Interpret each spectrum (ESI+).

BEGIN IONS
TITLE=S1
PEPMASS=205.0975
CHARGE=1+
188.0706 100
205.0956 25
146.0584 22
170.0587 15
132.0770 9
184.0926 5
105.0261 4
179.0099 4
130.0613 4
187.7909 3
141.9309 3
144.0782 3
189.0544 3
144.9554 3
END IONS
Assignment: Level 2: Tryptophan | C11H12N2O2 | [M+H]+ | C(N)(Cc1c[nH]c2ccccc12)C(=O)O Could also be O=C(O)CNCc1c[nH]c2ccccc12. Elutes at 82 s.
Peaks:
  146.0584 = C9H8NO+
  170.0587 = C11H8NO+
  188.0706 = C11H10NO2+
  205.0956 = C11H13N2O2+ precursor

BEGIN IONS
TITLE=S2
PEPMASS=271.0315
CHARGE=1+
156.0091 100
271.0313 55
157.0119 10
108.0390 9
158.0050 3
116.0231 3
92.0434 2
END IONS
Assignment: Level 2: sulfamethizole | C9H10N4O2S2 | [M+H]+ | Cc1nnc(NS(=O)(=O)c2ccc(N)cc2)s1. Elutes at 146 s.

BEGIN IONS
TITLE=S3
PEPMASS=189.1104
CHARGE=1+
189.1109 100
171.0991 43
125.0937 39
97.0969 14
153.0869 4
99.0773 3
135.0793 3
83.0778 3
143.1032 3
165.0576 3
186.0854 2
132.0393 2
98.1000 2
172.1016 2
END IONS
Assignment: Level 2: Azelaic acid | C9H16O4 | [M+H]+ | C(CCCCCC(=O)O)CC(=O)O Shorthand FA 9:1;O2. Elutes at 169 s.
Peaks:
  135.0793 = C9H11O+
  171.0991 = C9H15O3+
  189.1109 = C9H17O4+ precursor

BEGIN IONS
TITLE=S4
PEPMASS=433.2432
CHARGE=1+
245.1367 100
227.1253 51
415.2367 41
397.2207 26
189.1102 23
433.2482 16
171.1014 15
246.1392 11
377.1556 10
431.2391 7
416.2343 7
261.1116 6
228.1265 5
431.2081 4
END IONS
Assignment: Tentative composition C21H37O9+. Elutes at 207 s.
Peaks:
  171.1014 = C9H15O3+
  189.1102 = C9H17O4+
  227.1253 = C12H19O4+
  245.1367 = C12H21O5+
  397.2207 = C21H33O7+

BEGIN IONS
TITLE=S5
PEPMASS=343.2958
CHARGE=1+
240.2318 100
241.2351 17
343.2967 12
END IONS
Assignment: The ion is C19H39N2O3+. Class: Carboxylic acids and derivatives. Elutes at 221 s.
Peaks:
  240.2318 = C15H30NO+
  343.2967 = C19H39N2O3+ precursor

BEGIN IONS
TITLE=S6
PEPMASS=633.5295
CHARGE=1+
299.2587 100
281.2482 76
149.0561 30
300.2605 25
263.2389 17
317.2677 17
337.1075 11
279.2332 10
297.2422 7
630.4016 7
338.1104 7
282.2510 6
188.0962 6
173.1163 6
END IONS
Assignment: The ion is C36H73O8+. Elutes at 255 s.
Peaks:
  173.1163 = C9H17O3+
  279.2332 = C18H31O2+
  281.2482 = C18H33O2+
  297.2422 = C18H33O3+
  299.2587 = C18H35O3+
  317.2677 = C18H37O4+

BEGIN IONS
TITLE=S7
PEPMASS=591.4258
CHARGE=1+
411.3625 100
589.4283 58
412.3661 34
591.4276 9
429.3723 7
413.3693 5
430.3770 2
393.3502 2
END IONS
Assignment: Likely formula C35H58O7 ([M+H]+, ion C35H59O7+). Elutes at 316 s.
Peaks:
  411.3625 = C29H47O+
  429.3723 = C29H49O2+
  591.4276 = C35H59O7+ precursor
Ranked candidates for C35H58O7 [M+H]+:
  CCC(CCC(C)C1CCC2C3C(=O)C=C4CC(OC5OC(CO)C(O)C(O)C5O)CCC4(C)C3CCC12C)C(C)C: 47%
  other: 53%

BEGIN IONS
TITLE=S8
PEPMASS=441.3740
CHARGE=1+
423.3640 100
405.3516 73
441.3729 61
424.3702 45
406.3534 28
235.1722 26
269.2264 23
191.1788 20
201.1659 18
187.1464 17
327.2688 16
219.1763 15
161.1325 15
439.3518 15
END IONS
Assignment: The ion is C30H49O2+. Elutes at 330 s.
Peaks:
  161.1325 = C12H17+
  187.1464 = C14H19+
  191.1788 = C14H23+
  269.2264 = C20H29+
  327.2688 = C23H35O+
  405.3516 = C30H45+
  423.3640 = C30H47O+
  441.3729 = C30H49O2+ precursor

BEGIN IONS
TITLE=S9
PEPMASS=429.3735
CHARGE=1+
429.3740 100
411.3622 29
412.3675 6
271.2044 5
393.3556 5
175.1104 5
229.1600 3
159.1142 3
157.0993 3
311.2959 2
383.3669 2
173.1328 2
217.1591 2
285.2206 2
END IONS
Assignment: The ion is C29H49O2+. Elutes at 365 s.
Peaks:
  157.0993 = C12H13+
  173.1328 = C13H17+
  175.1104 = C12H15O+
  217.1591 = C15H21O+
  229.1600 = C16H21O+
  271.2044 = C19H27O+
  285.2206 = C20H29O+
  311.2959 = C20H39O2+
  383.3669 = C28H47+
  411.3622 = C29H47O+
  429.3740 = C29H49O2+ precursor

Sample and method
Source: Homo sapiens
MS platform: maXis
Run details: material: skin; clinical group: healthy
Dataset: DrugMetabolism
